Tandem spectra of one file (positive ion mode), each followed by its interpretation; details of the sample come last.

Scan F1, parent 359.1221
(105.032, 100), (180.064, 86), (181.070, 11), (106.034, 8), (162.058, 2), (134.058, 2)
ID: Composition C18H19N2O6+; not identified further. Likely class: Benzene and substituted derivatives. Observed at 88 s.
Assigned peaks: 105.032 C7H5O+; 180.064 C9H10NO3+

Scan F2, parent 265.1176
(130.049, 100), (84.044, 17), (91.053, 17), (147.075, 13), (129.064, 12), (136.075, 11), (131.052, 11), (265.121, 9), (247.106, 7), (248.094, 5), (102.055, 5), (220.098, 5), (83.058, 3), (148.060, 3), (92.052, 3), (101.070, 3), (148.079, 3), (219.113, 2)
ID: [M+H]+ of Phenylacetylglutamine (C13H16N2O4); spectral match. NC(=O)CCC(NC(=O)Cc1ccccc1)C(=O)O No standard was run, so an isomer is possible. (Organic acids and derivatives / Carboxylic acids and derivatives). Observed at 110 s.
Assigned peaks: 84.044 C4H6NO+; 91.053 C7H7+ benzyl/tropylium; 101.070 C4H9N2O+; 102.055 C4H8NO2+; 129.064 C5H9N2O2+; 130.049 C5H8NO3+ (piece *C(CCC(N)=O)C(=O)O); 136.075 C8H10NO+ (piece *NC(=O)Cc1ccccc1); 147.075 C5H11N2O3+ (piece *NC(CCC(N)=O)C(=O)O); 219.113 C12H15N2O2+; 247.106 C13H15N2O3+

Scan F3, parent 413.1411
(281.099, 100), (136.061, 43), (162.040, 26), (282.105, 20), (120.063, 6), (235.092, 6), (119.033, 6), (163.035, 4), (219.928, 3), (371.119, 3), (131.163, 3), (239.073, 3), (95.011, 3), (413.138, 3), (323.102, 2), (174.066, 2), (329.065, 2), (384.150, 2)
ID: Tentative: N6-Threonylcarbamoyladenosine (C15H20N6O8, [M+H]+), CC(O)C(NC(=O)Nc1ncnc2c1ncn2C1OC(CO)C(O)C1O)C(=O)O, or a close isomer. Class: Purine nucleosides. Observed at 127 s.
Assigned peaks: 136.061 C5H6N5+; 281.099 C10H13N6O4+; 413.138 precursor

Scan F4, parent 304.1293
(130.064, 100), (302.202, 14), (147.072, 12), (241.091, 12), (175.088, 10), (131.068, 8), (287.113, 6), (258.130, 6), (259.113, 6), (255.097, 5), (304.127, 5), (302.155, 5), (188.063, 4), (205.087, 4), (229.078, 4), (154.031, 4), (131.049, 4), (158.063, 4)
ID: Likely formula C15H17N3O4 ([M+H]+, ion C15H18N3O4+). Likely class: Carboxylic acids and derivatives. Observed at 139 s.
Possible structures for C15H17N3O4 [M+H]+ (probability): indol-3-ylacetylglutamine, NC(=O)CCC(NC(=O)Cc1c[nH]c2ccccc12)C(=O)O (14%); something else (86%)
Assigned peaks: 130.064 C9H8N+; 304.127 precursor

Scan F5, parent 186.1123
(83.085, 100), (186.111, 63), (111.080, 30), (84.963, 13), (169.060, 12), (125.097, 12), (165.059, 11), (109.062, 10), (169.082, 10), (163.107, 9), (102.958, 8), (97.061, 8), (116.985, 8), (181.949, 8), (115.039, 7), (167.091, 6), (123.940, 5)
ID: Composition C9H16NO3+; not identified further. Observed at 145 s.
Assigned peaks: 83.085 C6H11+; 111.080 C7H11O+; 115.039 C5H7O3+; 186.111 precursor

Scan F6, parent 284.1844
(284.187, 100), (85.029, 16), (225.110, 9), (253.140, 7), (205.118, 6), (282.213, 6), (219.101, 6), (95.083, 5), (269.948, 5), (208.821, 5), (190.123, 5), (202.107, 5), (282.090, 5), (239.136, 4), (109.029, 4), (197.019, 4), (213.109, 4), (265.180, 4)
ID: Level 3: CAR 8:2 | C15H25NO4 | [M+H]+. The chain is known only by its carbons and double bonds. Observed at 156 s.
Assigned peaks: 85.029 C4H5O2+; 109.029 C6H5O2+; 190.123 C12H16NO+; 202.107 C9H16NO4+; 225.110 C12H17O4+; 284.187 precursor

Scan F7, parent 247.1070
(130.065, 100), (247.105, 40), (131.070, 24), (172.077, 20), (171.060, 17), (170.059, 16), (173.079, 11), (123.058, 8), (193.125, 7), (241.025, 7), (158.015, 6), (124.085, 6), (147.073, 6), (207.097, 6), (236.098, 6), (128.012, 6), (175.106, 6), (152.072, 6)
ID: Likely formula C13H14N2O3 ([M+H]+, ion C13H15N2O3+). Observed at 158 s.
Possible structures for C13H14N2O3 [M+H]+ (probability): Indole-3-acetyl-L-alanine, CC(NC(=O)Cc1c[nH]c2ccccc12)C(=O)O (34%); something else (66%)
Assigned peaks: 130.065 C9H8N+; 170.059 C11H8NO+; 247.105 precursor

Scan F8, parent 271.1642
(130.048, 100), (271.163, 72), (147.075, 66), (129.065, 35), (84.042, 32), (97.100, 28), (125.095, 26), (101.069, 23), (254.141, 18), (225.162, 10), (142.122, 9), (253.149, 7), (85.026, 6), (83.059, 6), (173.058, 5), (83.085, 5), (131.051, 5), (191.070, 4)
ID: Composition C13H23N2O4+; not identified further. Likely class: Carboxylic acids and derivatives. Observed at 161 s.
Assigned peaks: 83.085 C6H11+; 97.100 C7H13+; 125.095 C8H13O+; 129.065 C5H9N2O2+; 130.048 C5H8NO3+; 142.122 C8H16NO+; 147.075 C5H11N2O3+; 271.163 precursor

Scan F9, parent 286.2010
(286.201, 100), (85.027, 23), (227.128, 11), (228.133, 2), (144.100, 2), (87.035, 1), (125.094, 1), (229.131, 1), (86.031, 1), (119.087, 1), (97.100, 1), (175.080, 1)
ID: Composition C15H28NO4+; not identified further. Likely class: Fatty Acyls. Observed at 166 s.
Assigned peaks: 85.027 C4H5O2+; 227.128 C12H19O4+; 286.201 precursor

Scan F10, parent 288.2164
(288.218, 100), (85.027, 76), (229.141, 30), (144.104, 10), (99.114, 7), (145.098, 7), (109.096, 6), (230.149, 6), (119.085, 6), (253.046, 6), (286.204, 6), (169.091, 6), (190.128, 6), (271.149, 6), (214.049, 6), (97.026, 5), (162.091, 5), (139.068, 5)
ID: Composition C15H30NO4+; not identified further. Likely class: Fatty Acyls. Observed at 169 s.
Assigned peaks: 85.027 C4H5O2+; 119.085 C9H11+; 288.218 precursor

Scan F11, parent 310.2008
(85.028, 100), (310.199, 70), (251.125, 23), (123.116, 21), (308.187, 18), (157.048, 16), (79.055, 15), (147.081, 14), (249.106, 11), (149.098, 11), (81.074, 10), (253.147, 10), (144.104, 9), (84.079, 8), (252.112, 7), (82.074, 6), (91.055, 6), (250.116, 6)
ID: Composition C17H28NO4+; not identified further. Likely class: Fatty Acyls. Observed at 170 s.
Assigned peaks: 79.055 C6H7+; 85.028 C4H5O2+; 91.055 C7H7+; 123.116 C9H15+; 147.081 C10H11O+; 157.048 C7H9O4+; 251.125 C14H19O4+; 310.199 precursor

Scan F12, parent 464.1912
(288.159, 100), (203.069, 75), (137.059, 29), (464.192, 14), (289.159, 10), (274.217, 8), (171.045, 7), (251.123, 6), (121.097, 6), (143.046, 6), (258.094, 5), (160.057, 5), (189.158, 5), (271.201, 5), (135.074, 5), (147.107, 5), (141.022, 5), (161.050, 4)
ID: Likely formula C23H29NO9 ([M+H]+, ion C23H30NO9+). Likely class: Organooxygen compounds. Observed at 170 s.
Possible structures for C23H29NO9 [M+H]+ (probability): COc1cc(C=CC=CC(=O)N2CCCCC2)ccc1OC1OC(C(=O)O)C(O)C(O)C1O (in silico) (21%); COc1ccc(C=CC=CC(=O)N2CCCCC2)cc1OC1OC(C(=O)O)C(O)C(O)C1O (in silico) (3%); something else (76%)
Assigned peaks: 137.059 C8H9O2+; 203.069 C12H11O3+; 288.159 C17H22NO3+; 289.159 C21H21O+; 464.192 precursor

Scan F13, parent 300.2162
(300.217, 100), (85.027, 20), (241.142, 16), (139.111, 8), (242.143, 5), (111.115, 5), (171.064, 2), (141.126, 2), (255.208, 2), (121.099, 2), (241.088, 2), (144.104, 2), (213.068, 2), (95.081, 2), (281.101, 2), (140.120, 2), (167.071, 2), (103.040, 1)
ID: Composition C16H30NO4+; not identified further. Likely class: Fatty Acyls. Observed at 171 s.
Assigned peaks: 85.027 C4H5O2+; 103.040 C4H7O3+; 111.115 C8H15+; 139.111 C9H15O+; 171.064 C8H11O4+; 241.142 C13H21O4+; 300.217 precursor

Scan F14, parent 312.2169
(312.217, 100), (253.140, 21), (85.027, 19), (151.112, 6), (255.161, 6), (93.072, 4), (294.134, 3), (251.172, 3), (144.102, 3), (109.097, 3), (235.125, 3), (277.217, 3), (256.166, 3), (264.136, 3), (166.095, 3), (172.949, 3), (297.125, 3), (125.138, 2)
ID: Level 3: CAR 10:2 | C17H29NO4 | [M+H]+. Double-bond position and branching are not determined. Observed at 182 s.
Assigned peaks: 85.027 C4H5O2+; 144.102 C7H14NO2+; 151.112 C10H15O+; 312.217 precursor

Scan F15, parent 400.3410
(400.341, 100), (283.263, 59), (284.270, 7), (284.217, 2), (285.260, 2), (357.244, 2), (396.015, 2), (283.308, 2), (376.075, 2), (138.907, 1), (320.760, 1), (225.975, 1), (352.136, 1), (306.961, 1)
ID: Composition C23H46NO4+; not identified further. Observed at 323 s.
Assigned peaks: 283.263 C18H35O2+; 400.341 precursor

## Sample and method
Sample origin: Homo sapiens
Instrument: maXis
Method: reverse phase C18, ESI positive, maXis II
Clinical group: healthy
Extract: methanol-water (1:1)
Material: feces
Project: twin study
